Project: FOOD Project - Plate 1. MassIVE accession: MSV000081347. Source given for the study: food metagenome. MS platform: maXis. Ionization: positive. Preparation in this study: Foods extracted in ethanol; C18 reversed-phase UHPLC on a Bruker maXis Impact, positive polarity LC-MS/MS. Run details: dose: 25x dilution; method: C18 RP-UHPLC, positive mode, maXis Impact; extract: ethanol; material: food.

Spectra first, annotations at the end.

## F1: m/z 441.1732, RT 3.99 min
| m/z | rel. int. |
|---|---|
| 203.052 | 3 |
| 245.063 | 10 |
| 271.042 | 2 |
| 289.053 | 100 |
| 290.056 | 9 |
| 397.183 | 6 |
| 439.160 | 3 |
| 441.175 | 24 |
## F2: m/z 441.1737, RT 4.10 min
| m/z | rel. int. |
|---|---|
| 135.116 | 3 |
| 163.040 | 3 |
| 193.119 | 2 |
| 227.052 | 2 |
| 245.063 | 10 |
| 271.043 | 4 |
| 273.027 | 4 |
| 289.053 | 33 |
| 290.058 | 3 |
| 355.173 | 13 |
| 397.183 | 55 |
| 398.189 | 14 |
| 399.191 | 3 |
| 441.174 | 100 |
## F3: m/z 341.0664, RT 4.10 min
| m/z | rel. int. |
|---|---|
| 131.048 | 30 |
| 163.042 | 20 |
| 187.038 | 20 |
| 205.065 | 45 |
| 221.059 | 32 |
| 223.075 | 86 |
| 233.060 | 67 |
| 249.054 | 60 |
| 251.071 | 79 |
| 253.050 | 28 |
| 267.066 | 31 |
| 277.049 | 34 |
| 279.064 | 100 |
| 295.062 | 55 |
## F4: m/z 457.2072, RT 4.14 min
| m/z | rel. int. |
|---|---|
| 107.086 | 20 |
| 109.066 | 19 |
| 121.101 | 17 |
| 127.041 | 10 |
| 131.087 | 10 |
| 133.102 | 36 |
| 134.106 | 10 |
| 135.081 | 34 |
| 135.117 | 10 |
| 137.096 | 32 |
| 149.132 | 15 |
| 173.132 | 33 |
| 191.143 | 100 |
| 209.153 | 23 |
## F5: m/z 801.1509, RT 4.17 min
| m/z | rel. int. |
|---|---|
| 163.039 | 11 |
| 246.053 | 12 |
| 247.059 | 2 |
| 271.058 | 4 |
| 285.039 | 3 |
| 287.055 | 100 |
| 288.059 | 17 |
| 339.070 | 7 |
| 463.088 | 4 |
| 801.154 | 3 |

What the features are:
F1 (441.1732): Likely formula C19H30O10 ([M+Na]+, ion C19H30NaO10+).
F2 (441.1737): Likely formula C19H30O10 ([M+Na]+, ion C19H30NaO10+).
Candidates for C19H30O10 [M+Na]+, with the chance of each: CC(C)C1=CC(OC2OC(COC(=O)CC(=O)O)C(O)C(O)C2O)C(C)(O)CC1 0.17 | C=CC(C)(O)CCC=C(C)COC1OC(COC(=O)CC(=O)O)C(O)C(O)C1O (in silico) 0.05 | other 0.78
F3 (341.0664): Level 3: related to the [M+H]+ ion of 4-(3,4-dihydroxyphenyl)-6,7-dihydroxynaphthalene-2-carboxylic acid, O=C(O)c1cc(-c2ccc(O)c(O)c2)c2cc(O)c(O)cc2c1, with +CO (+27.9949 Da). Formula C18H12O7, [M+H]+. The formula is firmer than the structure.
F4 (457.2072): Likely formula C22H32O10 ([M+H]+, ion C22H33O10+). Class: Fatty Acyls.
Candidates for C22H32O10 [M+H]+, with the chance of each: CC1=CC(=O)CC(C)(C)C1C=CC(C)OC1OC(COC(=O)CC(=O)O)C(O)C(O)C1O (in silico) 0.19 | other 0.81
F5 (801.1509): Likely formula C36H32O21 ([M+H]+, ion C36H33O21+). Class: Flavonoids.
Candidates for C36H32O21 [M+H]+, with the chance of each: O=C(C=Cc1ccc(O)c(O)c1)OC1C(OC2C(Oc3cc(O)c4c(=O)cc(-c5ccc(O)c(O)c5)oc4c3)OC(C(=O)O)C(O)C2O)OC(C(=O)O)C(O)C1O (in silico) 0.14 | other 0.86
